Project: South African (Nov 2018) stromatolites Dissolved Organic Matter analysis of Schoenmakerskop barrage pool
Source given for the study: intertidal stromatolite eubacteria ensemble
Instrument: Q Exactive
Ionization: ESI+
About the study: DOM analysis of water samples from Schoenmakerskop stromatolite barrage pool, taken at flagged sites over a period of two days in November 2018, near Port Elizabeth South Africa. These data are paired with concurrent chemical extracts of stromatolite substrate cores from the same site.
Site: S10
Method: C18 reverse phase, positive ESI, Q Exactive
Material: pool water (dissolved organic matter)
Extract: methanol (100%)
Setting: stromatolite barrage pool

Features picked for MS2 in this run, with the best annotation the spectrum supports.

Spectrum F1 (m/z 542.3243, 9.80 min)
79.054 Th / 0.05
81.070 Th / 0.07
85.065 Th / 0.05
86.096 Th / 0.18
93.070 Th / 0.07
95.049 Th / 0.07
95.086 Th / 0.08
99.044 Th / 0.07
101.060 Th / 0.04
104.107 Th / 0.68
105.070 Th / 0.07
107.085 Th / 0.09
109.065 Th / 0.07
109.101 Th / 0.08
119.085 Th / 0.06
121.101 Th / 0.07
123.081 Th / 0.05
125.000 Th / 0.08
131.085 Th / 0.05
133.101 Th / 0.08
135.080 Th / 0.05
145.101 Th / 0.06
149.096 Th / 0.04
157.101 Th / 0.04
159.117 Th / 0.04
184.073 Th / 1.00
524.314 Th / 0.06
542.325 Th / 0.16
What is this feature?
LPC 20:5, C28H48NO7P, [M+H]+; lysophosphatidylcholine by its class-specific fragments.
Annotated peaks: 79.054 C6H7+; 81.070 C6H9+; 85.065 C5H9O+; 86.096 C5H12N+; 93.070 C7H9+; 95.049 C6H7O+; 95.086 C7H11+; 99.044 C5H7O2+; 101.060 C5H9O2+; 104.107 C5H14NO+; 105.070 C8H9+; 107.085 C8H11+; 109.065 C7H9O+; 109.101 C8H13+; 119.085 C9H11+; 123.081 C8H11O+; 125.000 C2H6O4P+; 131.085 C10H11+; 135.080 C9H11O+; 145.101 C11H13+; 149.096 C10H13O+; 157.101 C12H13+; 159.117 C12H15+; 184.073 C5H15NO4P+; 524.314 C28H47NO6P+; 542.325 C28H49NO7P+ precursor

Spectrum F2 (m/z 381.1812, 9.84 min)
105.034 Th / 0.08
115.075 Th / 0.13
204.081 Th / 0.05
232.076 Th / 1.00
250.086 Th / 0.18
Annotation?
Likely formula C22H21NO4 ([M+NH4]+, ion C22H25N2O4+). Likely class: Benzene and substituted derivatives.
Annotated peaks: 105.034 C7H5O+; 115.075 C6H11O2+; 204.081 C15H10N+; 232.076 C16H10NO+; 250.086 C16H12NO2+
Candidates for C22H21NO4 [M+NH4]+, with the chance of each: 35% CCC(COC(=O)C(C#N)=C(c1ccccc1)c1ccccc1)CC(=O)O; 13% N#CC(C(=O)OCCCCCC(=O)O)=C(c1ccccc1)c1ccccc1 (in silico); 52% something else

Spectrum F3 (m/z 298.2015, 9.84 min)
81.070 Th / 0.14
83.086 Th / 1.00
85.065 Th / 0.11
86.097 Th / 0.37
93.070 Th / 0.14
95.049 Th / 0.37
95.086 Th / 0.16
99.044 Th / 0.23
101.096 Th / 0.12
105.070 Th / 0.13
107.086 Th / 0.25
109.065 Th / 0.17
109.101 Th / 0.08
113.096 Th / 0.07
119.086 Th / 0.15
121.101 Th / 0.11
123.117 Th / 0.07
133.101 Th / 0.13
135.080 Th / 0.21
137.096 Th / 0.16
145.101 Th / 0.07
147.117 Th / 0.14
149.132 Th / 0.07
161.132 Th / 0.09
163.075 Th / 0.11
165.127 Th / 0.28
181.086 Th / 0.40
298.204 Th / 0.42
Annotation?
Ion formula C16H28NO4+; adduct and structure open.
Annotated peaks: 81.070 C6H9+; 83.086 C6H11+; 85.065 C5H9O+; 93.070 C7H9+; 95.049 C6H7O+; 95.086 C7H11+; 99.044 C5H7O2+; 101.096 C6H13O+; 105.070 C8H9+; 107.086 C8H11+; 109.065 C7H9O+; 109.101 C8H13+; 113.096 C7H13O+; 119.086 C9H11+; 123.117 C9H15+; 135.080 C9H11O+; 137.096 C9H13O+; 145.101 C11H13+; 147.117 C11H15+; 149.132 C11H17+; 161.132 C12H17+; 163.075 C10H11O2+; 165.127 C11H17O+; 181.086 C10H13O3+; 298.204 C16H28NO4+ precursor

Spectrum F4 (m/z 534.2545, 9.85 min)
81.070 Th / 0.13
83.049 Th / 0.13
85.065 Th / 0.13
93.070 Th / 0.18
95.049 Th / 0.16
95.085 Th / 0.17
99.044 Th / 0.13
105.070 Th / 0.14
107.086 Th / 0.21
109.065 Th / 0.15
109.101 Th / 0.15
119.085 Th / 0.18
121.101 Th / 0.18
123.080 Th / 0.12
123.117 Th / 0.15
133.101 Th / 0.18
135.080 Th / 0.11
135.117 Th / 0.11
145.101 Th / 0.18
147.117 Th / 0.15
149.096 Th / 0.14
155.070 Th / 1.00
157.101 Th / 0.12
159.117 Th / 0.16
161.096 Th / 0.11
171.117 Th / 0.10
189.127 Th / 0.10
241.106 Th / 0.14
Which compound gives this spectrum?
Likely formula C24H36O12 ([M+NH4]+, ion C24H40NO12+).
Annotated peaks: 81.070 C6H9+; 83.049 C5H7O+; 85.065 C5H9O+; 93.070 C7H9+; 95.049 C6H7O+; 95.085 C7H11+; 99.044 C5H7O2+; 105.070 C8H9+; 107.086 C8H11+; 109.065 C7H9O+; 109.101 C8H13+; 119.085 C9H11+; 123.080 C8H11O+; 123.117 C9H15+; 135.080 C9H11O+; 135.117 C10H15+; 145.101 C11H13+; 147.117 C11H15+; 149.096 C10H13O+; 155.070 C8H11O3+; 157.101 C12H13+; 159.117 C12H15+; 161.096 C11H13O+; 171.117 C13H15+; 189.127 C13H17O+
Candidates for C24H36O12 [M+NH4]+, with the chance of each: 37% CC1CC(=O)OC(C)CC(=O)OC(C)CC(=O)OC(C)CC(=O)OC(C)CC(=O)OC(C)CC(=O)O1; 63% something else

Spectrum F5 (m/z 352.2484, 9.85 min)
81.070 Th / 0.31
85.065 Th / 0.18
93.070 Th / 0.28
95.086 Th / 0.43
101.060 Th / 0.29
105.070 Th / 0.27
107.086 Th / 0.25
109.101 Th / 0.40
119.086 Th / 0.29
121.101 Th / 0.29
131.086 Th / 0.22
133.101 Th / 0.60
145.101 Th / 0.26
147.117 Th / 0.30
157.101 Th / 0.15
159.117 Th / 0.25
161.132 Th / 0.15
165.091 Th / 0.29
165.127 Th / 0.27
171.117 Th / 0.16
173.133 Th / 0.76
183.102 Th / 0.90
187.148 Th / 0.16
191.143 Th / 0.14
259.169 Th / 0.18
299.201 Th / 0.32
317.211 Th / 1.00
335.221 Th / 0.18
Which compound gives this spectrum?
Likely formula C20H30O4 ([M+NH4]+, ion C20H34NO4+).
Annotated peaks: 81.070 C6H9+; 85.065 C5H9O+; 93.070 C7H9+; 95.086 C7H11+; 101.060 C5H9O2+; 105.070 C8H9+; 107.086 C8H11+; 109.101 C8H13+; 119.086 C9H11+; 131.086 C10H11+; 145.101 C11H13+; 147.117 C11H15+; 157.101 C12H13+; 159.117 C12H15+; 161.132 C12H17+; 165.091 C10H13O2+; 165.127 C11H17O+; 171.117 C13H15+; 173.133 C13H17+; 183.102 C10H15O3+; 187.148 C14H19+; 191.143 C13H19O+; 259.169 C17H23O2+; 299.201 C20H27O2+; 317.211 C20H29O3+; 335.221 C20H31O4+

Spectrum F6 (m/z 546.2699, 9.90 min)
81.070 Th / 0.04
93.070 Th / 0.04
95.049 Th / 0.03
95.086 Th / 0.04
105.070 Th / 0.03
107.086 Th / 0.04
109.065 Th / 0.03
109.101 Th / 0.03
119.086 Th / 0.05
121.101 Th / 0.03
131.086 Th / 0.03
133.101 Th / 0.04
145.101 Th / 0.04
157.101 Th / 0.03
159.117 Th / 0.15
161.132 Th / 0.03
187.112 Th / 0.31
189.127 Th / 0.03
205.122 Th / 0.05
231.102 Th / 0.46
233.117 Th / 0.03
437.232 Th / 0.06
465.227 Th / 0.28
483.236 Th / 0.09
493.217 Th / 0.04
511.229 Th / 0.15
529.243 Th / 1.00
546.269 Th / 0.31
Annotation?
Likely formula C29H36O9 ([M+NH4]+, ion C29H40NO9+).
Annotated peaks: 95.086 C7H11+; 107.086 C8H11+; 119.086 C9H11+; 145.101 C11H13+; 159.117 C12H15+; 187.112 C13H15O+; 205.122 C13H17O2+; 231.102 C14H15O3+; 437.232 C27H33O5+; 465.227 C28H33O6+; 483.236 C28H35O7+; 529.243 C29H37O9+; 546.269 C29H40NO9+ precursor

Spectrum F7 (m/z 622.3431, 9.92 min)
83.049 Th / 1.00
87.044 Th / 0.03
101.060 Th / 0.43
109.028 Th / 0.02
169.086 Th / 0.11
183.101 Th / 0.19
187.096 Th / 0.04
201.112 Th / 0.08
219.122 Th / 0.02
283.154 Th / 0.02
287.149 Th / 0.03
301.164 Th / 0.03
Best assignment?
Likely formula C29H48O13 ([M+NH4]+, ion C29H52NO13+).
Annotated peaks: 83.049 C5H7O+; 101.060 C5H9O2+; 169.086 C9H13O3+; 183.101 C10H15O3+; 187.096 C9H15O4+; 201.112 C10H17O4+

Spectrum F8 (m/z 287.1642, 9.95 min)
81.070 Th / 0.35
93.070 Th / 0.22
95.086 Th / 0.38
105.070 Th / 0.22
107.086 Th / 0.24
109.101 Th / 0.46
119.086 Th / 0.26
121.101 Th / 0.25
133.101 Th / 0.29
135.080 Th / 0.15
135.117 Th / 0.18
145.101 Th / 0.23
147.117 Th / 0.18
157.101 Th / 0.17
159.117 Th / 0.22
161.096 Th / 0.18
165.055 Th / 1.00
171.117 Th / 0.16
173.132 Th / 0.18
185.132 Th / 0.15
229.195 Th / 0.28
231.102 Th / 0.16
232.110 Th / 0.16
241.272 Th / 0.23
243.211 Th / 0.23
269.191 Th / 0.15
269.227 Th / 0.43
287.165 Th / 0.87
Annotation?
Ion formula C18H23O3+; adduct and structure open.
Annotated peaks: 81.070 C6H9+; 93.070 C7H9+; 95.086 C7H11+; 105.070 C8H9+; 107.086 C8H11+; 109.101 C8H13+; 119.086 C9H11+; 135.080 C9H11O+; 135.117 C10H15+; 145.101 C11H13+; 147.117 C11H15+; 157.101 C12H13+; 159.117 C12H15+; 161.096 C11H13O+; 165.055 C9H9O3+; 171.117 C13H15+; 173.132 C13H17+; 185.132 C14H17+; 231.102 C14H15O3+; 232.110 C14H16O3+•; 287.165 C18H23O3+ precursor
